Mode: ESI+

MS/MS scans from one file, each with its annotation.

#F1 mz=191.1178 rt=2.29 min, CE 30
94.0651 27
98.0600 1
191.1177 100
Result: Likely formula C11H14N2O ([M+H]+, ion C11H15N2O+).
Structure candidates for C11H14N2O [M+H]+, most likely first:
  1-(pyridin-3-ylmethyl)piperidin-4-one, O=C1CCN(Cc2cccnc2)CC1, p=0.26
  other, p=0.74
Peak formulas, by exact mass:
  m/z 94.0651 C6H8N+ loss of C5H7NO
  m/z 98.0600 C5H8NO+ loss of C6H7N
  m/z 191.1177 C11H15N2O+ (precursor)

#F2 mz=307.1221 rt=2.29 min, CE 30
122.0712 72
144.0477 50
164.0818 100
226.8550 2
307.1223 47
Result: Likely formula C14H19N4O2S ([M]+, ion C14H19N4O2S+). Class: Diazines.
Structure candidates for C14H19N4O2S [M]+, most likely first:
  CC(=O)Nc1nc(C)ncc1C[n+]1csc(CCO)c1C (in silico), p=0.20
  CC(=O)OCCc1sc[n+](Cc2cnc(C)nc2N)c1C, p=0.09
  CC(=O)Nc1ccc(C[n+]2csc(CCO)c2C)c(N)n1, p=0.03
  other, p=0.68
Peak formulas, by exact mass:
  m/z 122.0712 C6H8N3+
  m/z 144.0477 C6H10NOS+
  m/z 164.0818 C8H10N3O+
  m/z 307.1223 C14H19N4O2S+ (precursor)

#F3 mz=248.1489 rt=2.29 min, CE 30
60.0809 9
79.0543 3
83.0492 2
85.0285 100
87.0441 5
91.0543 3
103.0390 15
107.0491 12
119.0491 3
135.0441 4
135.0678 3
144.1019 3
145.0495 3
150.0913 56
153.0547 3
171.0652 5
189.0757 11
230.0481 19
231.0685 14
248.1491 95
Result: Lipid: CAR 4:0;O (C11H21NO5, [M+H]+).
Peak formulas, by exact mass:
  m/z 60.0809 C3H10N+
  m/z 85.0285 C4H5O2+
  m/z 87.0441 C4H7O2+
  m/z 103.0390 C4H7O3+
  m/z 107.0491 C7H7O+
  m/z 150.0913 C9H12NO+ loss of C2H10O4
  m/z 171.0652 C8H11O4+ loss of C3H11NO
  m/z 189.0757 C8H13O5+ loss of C3H9N
  m/z 248.1491 C11H22NO5+ (precursor)

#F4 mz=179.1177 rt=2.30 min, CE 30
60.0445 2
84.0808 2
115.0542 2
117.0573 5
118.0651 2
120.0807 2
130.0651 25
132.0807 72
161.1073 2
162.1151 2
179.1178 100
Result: Composition C10H15N2O+; not identified further.
Peak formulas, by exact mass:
  m/z 130.0651 C9H8N+ loss of CH7NO
  m/z 132.0807 C9H10N+ loss of CH5NO
  m/z 179.1178 C10H15N2O+ (precursor)

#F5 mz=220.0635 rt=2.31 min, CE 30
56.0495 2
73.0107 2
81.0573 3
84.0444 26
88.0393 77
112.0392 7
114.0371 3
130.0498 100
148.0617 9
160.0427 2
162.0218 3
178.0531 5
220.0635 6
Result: Likely formula C8H13NO4S ([M+H]+, ion C8H14NO4S+). Class: Carboxylic acids and derivatives.
Structure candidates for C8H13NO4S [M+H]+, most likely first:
  N-acetylalliin, C=CCS(=O)CC(NC(C)=O)C(=O)O, p=0.13
  other, p=0.87
Peak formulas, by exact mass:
  m/z 84.0444 C4H6NO+
  m/z 88.0393 C3H6NO2+
  m/z 112.0392 C5H6NO2+
  m/z 130.0498 C5H8NO3+ loss of C3H6OS
  m/z 178.0531 C6H12NO3S+ loss of C2H2O
  m/z 220.0635 C8H14NO4S+ (precursor)

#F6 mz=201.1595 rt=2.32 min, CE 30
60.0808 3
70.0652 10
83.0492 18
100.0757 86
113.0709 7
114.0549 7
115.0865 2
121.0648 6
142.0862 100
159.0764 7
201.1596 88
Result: Composition C10H21N2O2+; not identified further.
Structure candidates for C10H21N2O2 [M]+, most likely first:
  CC(=O)CC(C[N+](C)(C)C)NC(C)=O (in silico), p=0.13
  CC(=O)NC(=O)CCCC[N+](C)(C)C (in silico), p=0.03
  other, p=0.84
Peak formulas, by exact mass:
  m/z 70.0652 C4H8N+
  m/z 83.0492 C5H7O+
  m/z 100.0757 C5H10NO+
  m/z 113.0709 C5H9N2O+ loss of C5H12O
  m/z 114.0549 C5H8NO2+ loss of C5H13N
  m/z 142.0862 C7H12NO2+ loss of C3H9N
  m/z 201.1596 C10H21N2O2+ (precursor)

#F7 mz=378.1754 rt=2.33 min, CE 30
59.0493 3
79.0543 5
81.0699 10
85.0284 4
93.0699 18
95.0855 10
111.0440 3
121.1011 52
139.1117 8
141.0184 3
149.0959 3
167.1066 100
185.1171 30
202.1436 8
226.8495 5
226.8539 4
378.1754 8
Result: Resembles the [M+NH4]+ spectrum of [(2S,3R,4S,5S,6R)-3,4,5-trihydroxy-6-(hydroxymethyl)oxan-2-yl] (2E,6E)-8-hydroxy-2,6-dimethylocta-2,6-dienoate (CC(=CCO)CCC=C(C)C(=O)OC1OC(CO)C(O)C(O)C1O, m/z 364.1966); the precursor differs by +O -H2. So [M+NH4]+ of C16H24O9. The scaffold is a hypothesis.
Peak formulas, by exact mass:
  m/z 59.0493 C3H7O+
  m/z 79.0543 C6H7+
  m/z 81.0699 C6H9+
  m/z 85.0284 C4H5O2+
  m/z 93.0699 C7H9+
  m/z 95.0855 C7H11+
  m/z 111.0440 C6H7O2+
  m/z 121.1011 C9H13+
  m/z 139.1117 C9H15O+
  m/z 141.0184 C6H5O4+
  m/z 149.0959 C10H13O+
  m/z 167.1066 C10H15O2+
  m/z 185.1171 C10H17O3+
  m/z 202.1436 C10H20NO3+
  m/z 378.1754 C16H28NO9+ (precursor)

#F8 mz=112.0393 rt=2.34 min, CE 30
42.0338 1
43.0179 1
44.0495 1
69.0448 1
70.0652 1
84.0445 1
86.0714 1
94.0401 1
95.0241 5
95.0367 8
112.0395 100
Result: Composition C5H6NO2+; not identified further.
Structure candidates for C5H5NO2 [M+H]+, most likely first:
  1-oxidopyridin-1-ium-3-ol, [O-][n+]1cccc(O)c1, p=0.14
  [O-][n+]1ccc(O)cc1 (in silico), p=0.05
  N-pyran-4-ylidenehydroxylamine, ON=c1ccocc1, p=0.05
  other, p=0.76
Peak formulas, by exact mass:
  m/z 42.0338 C2H4N+ loss of C3H2O2
  m/z 43.0179 C2H3O+ loss of C3H3NO
  m/z 84.0445 C4H6NO+ loss of CO
  m/z 95.0367 C5H5NO+•
  m/z 112.0395 C5H6NO2+ (precursor)

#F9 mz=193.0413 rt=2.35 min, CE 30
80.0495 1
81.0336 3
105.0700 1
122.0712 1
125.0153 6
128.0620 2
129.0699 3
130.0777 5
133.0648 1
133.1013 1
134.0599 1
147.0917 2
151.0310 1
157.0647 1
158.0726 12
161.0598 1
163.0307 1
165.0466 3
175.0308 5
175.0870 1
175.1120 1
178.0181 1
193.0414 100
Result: Composition C11H10ClO+; not identified further.
Peak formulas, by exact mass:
  m/z 81.0336 C5H5O+
  m/z 105.0700 C8H9+ loss of C3HClO
  m/z 125.0153 C7H6Cl+ loss of C4H4O
  m/z 128.0620 C10H8+•
  m/z 129.0699 C10H9+ loss of CHClO
  m/z 130.0777 C10H10+•
  m/z 133.0648 C9H9O+ loss of C2HCl
  m/z 151.0310 C9H8Cl+ loss of C2H2O
  m/z 157.0647 C11H9O+ loss of HCl
  m/z 158.0726 C11H10O+•
  m/z 163.0307 C10H8Cl+ loss of CH2O
  m/z 165.0466 C10H10Cl+ loss of CO
  m/z 175.0308 C11H8Cl+ loss of H2O
  m/z 193.0414 C11H10ClO+ (precursor)

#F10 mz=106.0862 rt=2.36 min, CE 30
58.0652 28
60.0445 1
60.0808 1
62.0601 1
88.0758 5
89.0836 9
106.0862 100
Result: Likely formula C4H11NO2 ([M+H]+, ion C4H12NO2+).
Structure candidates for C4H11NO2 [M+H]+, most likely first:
  2-hydroxy-N,N-dimethylethanamine oxide, C[N+](C)([O-])CCO, p=0.49
  other, p=0.51
Peak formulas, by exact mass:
  m/z 58.0652 C3H8N+ loss of CH4O2
  m/z 88.0758 C4H10NO+ loss of H2O
  m/z 106.0862 C4H12NO2+ (precursor)

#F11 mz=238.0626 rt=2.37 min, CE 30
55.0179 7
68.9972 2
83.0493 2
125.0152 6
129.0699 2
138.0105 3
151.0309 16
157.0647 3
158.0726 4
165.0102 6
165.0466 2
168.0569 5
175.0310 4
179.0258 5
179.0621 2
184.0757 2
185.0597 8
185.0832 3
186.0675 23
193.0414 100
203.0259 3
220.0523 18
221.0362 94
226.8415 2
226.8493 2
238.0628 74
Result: Likely formula C12H12ClNO2 ([M+H]+, ion C12H13ClNO2+).
Structure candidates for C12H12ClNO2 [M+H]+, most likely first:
  4-amino-4-(2-chlorophenyl)cyclohexane-1,3-dione, NC1(c2ccccc2Cl)CCC(=O)CC1=O, p=0.26
  3-amino-3-(2-chlorophenyl)cyclohexane-1,2-dione, NC1(c2ccccc2Cl)CCCC(=O)C1=O (in silico), p=0.05
  other, p=0.69
Peak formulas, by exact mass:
  m/z 55.0179 C3H3O+
  m/z 125.0152 C7H6Cl+
  m/z 151.0309 C9H8Cl+ loss of C3H5NO2
  m/z 165.0102 C9H6ClO+ loss of C3H7NO
  m/z 168.0569 C9H11ClN+ loss of C3H2O2
  m/z 175.0310 C11H8Cl+ loss of CH5NO2
  m/z 179.0258 C10H8ClO+ loss of C2H5NO
  m/z 193.0414 C11H10ClO+ loss of CH3NO
  m/z 220.0523 C12H11ClNO+ loss of H2O
  m/z 221.0362 C12H10ClO2+ loss of NH3
  m/z 238.0628 C12H13ClNO2+ (precursor)

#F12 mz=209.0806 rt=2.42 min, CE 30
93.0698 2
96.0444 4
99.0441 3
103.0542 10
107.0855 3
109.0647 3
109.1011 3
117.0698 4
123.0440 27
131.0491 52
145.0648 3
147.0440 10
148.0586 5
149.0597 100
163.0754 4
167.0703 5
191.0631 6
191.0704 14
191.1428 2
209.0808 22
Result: Composition C11H13O4+; not identified further.
Peak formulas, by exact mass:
  m/z 103.0542 C8H7+
  m/z 123.0440 C7H7O2+ loss of C4H6O2
  m/z 131.0491 C9H7O+ loss of C2H6O3
  m/z 147.0440 C9H7O2+ loss of C2H6O2
  m/z 149.0597 C9H9O2+ loss of C2H4O2
  m/z 163.0754 C10H11O2+ loss of CH2O2
  m/z 167.0703 C9H11O3+ loss of C2H2O
  m/z 191.0704 C11H11O3+ loss of H2O
  m/z 209.0808 C11H13O4+ (precursor)

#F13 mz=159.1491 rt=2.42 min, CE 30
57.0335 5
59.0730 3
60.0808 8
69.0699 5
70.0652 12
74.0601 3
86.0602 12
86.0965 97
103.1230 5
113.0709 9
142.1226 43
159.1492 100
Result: C3:0 Cadaverine, C8H18N2O, [M+H]+, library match (level 2). SMILES CCC(=O)NCCCCCN.
Peak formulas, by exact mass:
  m/z 57.0335 C3H5O+
  m/z 60.0808 C3H10N+ loss of C5H9NO
  m/z 69.0699 C5H9+ loss of C3H10N2O
  m/z 74.0601 C3H8NO+ loss of C5H11N
  m/z 86.0602 C4H8NO+ (piece *CNC(=O)CC)
  m/z 86.0965 C5H12N+ (piece *CCCCCN)
  m/z 103.1230 C5H15N2+ (piece *NCCCCCN)
  m/z 142.1226 C8H16NO+ loss of NH3
  m/z 159.1492 C8H19N2O+ (precursor)

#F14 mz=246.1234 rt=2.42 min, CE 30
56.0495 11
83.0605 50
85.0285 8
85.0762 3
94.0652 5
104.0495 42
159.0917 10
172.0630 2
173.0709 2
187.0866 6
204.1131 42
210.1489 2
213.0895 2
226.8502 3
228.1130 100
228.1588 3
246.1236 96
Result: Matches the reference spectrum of 4-Acetamidoantipyrine. Formula C13H15N3O2, ion [M+H]+, structure CC(=O)Nc1c(C)n(C)n(-c2ccccc2)c1=O.
Peak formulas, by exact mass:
  m/z 56.0495 C3H6N+
  m/z 83.0605 C4H7N2+
  m/z 85.0762 C4H9N2+
  m/z 94.0652 C6H8N+
  m/z 104.0495 C7H6N+
  m/z 159.0917 C10H11N2+ loss of C3H5NO2
  m/z 173.0709 C10H9N2O+ loss of C3H7NO
  m/z 187.0866 C11H11N2O+ (piece *c1c(C)n(C)n(-c2ccccc2)c1=O)
  m/z 204.1131 C11H14N3O+ loss of C2H2O
  m/z 228.1130 C13H14N3O+ loss of H2O
  m/z 246.1236 C13H16N3O2+ (precursor)

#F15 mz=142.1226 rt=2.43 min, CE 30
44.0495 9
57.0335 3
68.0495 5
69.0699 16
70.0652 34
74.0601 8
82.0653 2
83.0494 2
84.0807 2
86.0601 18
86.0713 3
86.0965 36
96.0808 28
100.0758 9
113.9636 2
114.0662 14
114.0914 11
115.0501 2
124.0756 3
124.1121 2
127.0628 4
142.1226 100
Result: Composition C8H16NO+; not identified further. May be an in-source fragment of F13.
Peak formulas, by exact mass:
  m/z 44.0495 C2H6N+ loss of C6H10O
  m/z 57.0335 C3H5O+ loss of C5H11N
  m/z 68.0495 C4H6N+ loss of C4H10O
  m/z 69.0699 C5H9+ loss of C3H7NO
  m/z 70.0652 C4H8N+ loss of C4H8O
  m/z 74.0601 C3H8NO+ loss of C5H8
  m/z 82.0653 C5H8N+ loss of C3H8O
  m/z 83.0494 C5H7O+ loss of C3H9N
  m/z 84.0807 C5H10N+ loss of C3H6O
  m/z 86.0601 C4H8NO+ loss of C4H8
  m/z 86.0965 C5H12N+ loss of C3H4O
  m/z 96.0808 C6H10N+ loss of C2H6O
  m/z 100.0758 C5H10NO+ loss of C3H6
  m/z 114.0914 C6H12NO+ loss of C2H4
  m/z 124.1121 C8H14N+ loss of H2O
  m/z 142.1226 C8H16NO+ (precursor)

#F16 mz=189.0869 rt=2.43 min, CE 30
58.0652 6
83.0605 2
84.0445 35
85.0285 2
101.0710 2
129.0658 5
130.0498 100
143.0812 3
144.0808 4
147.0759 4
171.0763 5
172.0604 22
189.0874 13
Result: Putatively Aceglutamide (C7H12N2O4, [M+H]+): CC(=O)NC(CCC(N)=O)C(=O)O.
Peak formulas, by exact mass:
  m/z 83.0605 C4H7N2+
  m/z 84.0445 C4H6NO+
  m/z 101.0710 C4H9N2O+ loss of C3H4O3
  m/z 129.0658 C5H9N2O2+ loss of C2H4O2
  m/z 130.0498 C5H8NO3+ loss of C2H5NO
  m/z 143.0812 C6H11N2O2+ loss of CH2O2
  m/z 147.0759 C5H11N2O3+ loss of C2H2O
  m/z 171.0763 C7H11N2O3+ loss of H2O
  m/z 172.0604 C7H10NO4+ loss of NH3
  m/z 189.0874 C7H13N2O4+ (precursor)

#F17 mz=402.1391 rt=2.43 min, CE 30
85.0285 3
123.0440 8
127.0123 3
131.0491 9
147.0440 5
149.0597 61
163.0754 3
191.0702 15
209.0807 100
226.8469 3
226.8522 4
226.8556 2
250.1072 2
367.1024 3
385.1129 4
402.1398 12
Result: Likely formula C17H20O10 ([M+NH4]+, ion C17H24NO10+).
Structure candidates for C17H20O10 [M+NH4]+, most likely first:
  O=C1CCC(Cc2ccc(O)c(OC3OC(C(=O)O)C(O)C(O)C3O)c2)O1, p=0.13
  O=C1CCC(Cc2ccc(OC3OC(C(=O)O)C(O)C(O)C3O)c(O)c2)O1, p=0.10
  other, p=0.77
Peak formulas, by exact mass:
  m/z 123.0440 C7H7O2+
  m/z 131.0491 C9H7O+
  m/z 147.0440 C9H7O2+
  m/z 149.0597 C9H9O2+
  m/z 191.0702 C11H11O3+
  m/z 209.0807 C11H13O4+
  m/z 385.1129 C17H21O10+ loss of NH3
  m/z 402.1398 C17H24NO10+ (precursor)

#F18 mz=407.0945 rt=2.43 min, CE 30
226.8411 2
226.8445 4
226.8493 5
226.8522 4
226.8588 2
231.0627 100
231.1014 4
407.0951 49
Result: Likely formula C17H20O10 ([M+Na]+, ion C17H20NaO10+).
Peak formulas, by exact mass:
  m/z 231.0627 C11H12NaO4+
  m/z 407.0951 C17H20NaO10+ (precursor)
